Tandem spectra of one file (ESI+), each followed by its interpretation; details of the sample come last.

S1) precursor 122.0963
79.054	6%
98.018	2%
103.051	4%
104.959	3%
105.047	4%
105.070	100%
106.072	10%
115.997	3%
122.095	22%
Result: The ion is C8H12N+. tR 318 s.
Peaks: 122.095 C8H12N+ precursor; 105.070 C8H9+; 79.054 C6H7+

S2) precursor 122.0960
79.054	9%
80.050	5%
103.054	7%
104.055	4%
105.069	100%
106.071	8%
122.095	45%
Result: The ion is C8H12N+. Likely class: Benzene and substituted derivatives. tR 325 s.
Peaks: 122.095 C8H12N+ precursor; 105.069 C8H9+; 80.050 C5H6N+; 79.054 C6H7+

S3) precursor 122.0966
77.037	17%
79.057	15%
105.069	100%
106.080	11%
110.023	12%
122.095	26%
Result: The ion is C8H12N+. tR 327 s.
Peaks: 122.095 C8H12N+ precursor; 105.069 C8H9+

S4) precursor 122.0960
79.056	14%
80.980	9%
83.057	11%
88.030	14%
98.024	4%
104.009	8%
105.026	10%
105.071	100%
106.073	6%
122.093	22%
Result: The ion is C8H12N+. tR 327 s.
Peaks: 105.071 C8H9+

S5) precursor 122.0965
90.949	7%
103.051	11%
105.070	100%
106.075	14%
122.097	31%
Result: The ion is C8H12N+. tR 329 s.
Peaks: 122.097 C8H12N+ precursor; 105.070 C8H9+

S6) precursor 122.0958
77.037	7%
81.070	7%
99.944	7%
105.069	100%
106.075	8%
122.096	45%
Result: The ion is C8H12N+. Likely class: Benzene and substituted derivatives. tR 330 s.
Peaks: 122.096 C8H12N+ precursor; 105.069 C8H9+; 81.070 C6H9+; 77.037 C6H5+

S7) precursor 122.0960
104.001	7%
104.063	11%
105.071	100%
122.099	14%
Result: The ion is C8H12N+. tR 331 s.
Peaks: 105.071 C8H9+; 104.063 C8H8+•

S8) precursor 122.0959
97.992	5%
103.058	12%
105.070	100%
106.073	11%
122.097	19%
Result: The ion is C8H12N+. Likely class: Benzene and substituted derivatives. tR 336 s.
Peaks: 122.097 C8H12N+ precursor; 105.070 C8H9+

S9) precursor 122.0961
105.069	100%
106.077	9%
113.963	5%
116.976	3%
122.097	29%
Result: The ion is C8H12N+. Likely class: Benzene and substituted derivatives. tR 337 s.
Peaks: 122.097 C8H12N+ precursor; 105.069 C8H9+

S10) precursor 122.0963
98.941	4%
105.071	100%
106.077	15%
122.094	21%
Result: The ion is C8H12N+. tR 340 s.
Peaks: 105.071 C8H9+

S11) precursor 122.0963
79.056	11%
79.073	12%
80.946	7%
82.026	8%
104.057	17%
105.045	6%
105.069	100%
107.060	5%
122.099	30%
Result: The ion is C8H12N+. tR 341 s.
Peaks: 105.069 C8H9+

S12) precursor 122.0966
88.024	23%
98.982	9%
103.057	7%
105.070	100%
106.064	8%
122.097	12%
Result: The ion is C8H12N+. tR 341 s.
Peaks: 122.097 C8H12N+ precursor; 106.064 C7H8N+; 105.070 C8H9+

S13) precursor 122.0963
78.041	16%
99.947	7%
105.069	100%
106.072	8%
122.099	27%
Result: The ion is C8H12N+. Likely class: Benzene and substituted derivatives. tR 346 s.
Peaks: 105.069 C8H9+

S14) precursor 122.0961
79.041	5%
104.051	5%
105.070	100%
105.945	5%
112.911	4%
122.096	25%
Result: The ion is C8H12N+. tR 373 s.
Peaks: 122.096 C8H12N+ precursor; 105.070 C8H9+

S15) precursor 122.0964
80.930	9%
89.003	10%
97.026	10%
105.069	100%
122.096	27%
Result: The ion is C8H12N+. tR 376 s.
Peaks: 122.096 C8H12N+ precursor; 105.069 C8H9+

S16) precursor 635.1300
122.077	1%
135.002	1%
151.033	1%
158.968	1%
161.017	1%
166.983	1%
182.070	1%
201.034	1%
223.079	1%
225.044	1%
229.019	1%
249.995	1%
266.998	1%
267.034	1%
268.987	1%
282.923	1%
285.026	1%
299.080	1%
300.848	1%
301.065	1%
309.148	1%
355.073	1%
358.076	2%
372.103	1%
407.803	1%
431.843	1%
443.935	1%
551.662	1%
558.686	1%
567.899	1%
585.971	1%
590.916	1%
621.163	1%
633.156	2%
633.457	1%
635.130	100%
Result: Unassigned. tR 378 s.

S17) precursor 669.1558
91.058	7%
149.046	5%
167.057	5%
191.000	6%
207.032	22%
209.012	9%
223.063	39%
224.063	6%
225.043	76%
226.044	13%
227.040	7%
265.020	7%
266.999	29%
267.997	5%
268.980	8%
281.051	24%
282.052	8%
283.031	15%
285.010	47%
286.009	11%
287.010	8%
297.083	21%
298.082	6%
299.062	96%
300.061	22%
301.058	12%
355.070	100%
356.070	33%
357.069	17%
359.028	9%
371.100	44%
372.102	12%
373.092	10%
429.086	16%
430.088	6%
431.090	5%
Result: No annotation. tR 517 s.

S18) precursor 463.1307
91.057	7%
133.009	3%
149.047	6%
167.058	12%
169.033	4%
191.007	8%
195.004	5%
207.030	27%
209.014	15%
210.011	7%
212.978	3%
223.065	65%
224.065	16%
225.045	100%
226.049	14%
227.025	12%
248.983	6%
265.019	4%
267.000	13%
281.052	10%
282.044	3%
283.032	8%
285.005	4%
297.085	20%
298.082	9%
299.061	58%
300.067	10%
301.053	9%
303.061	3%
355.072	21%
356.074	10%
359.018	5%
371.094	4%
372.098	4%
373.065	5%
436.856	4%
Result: The ion is C23H22F3N2O3S+. tR 532 s.
Peaks: 298.082 C18H11F3N+; 248.983 C9H4F3O3S+; 223.065 C14H8FN2+; 207.030 C5H10F3O3S+; 91.057 C4H11S+

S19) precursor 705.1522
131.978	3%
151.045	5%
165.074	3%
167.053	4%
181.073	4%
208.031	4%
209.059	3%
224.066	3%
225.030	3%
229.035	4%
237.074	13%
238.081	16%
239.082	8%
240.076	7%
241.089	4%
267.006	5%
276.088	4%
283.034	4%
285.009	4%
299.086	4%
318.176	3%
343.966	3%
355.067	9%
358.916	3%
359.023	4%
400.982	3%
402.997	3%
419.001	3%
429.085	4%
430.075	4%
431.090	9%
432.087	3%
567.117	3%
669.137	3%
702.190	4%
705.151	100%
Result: Formula only (level 4): C26H29FN4O18, [M+H]+. tR 570 s.
Peaks: 705.151 C26H30FN4O18+ precursor; 237.074 C12H13O5+

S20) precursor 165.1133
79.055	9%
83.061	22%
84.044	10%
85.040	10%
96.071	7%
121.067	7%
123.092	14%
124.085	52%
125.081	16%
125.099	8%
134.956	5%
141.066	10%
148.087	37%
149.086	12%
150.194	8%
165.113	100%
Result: The ion is C8H13N4+. tR 596 s.
Peaks: 165.113 C8H13N4+ precursor; 148.087 C8H10N3+; 125.081 C5H9N4+; 124.085 C6H10N3+; 123.092 C7H11N2+; 83.061 C4H7N2+; 79.055 C6H7+

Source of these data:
Instrument: maXis
Method: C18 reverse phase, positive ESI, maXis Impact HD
Run type: blank
Study: HMP cultures full set
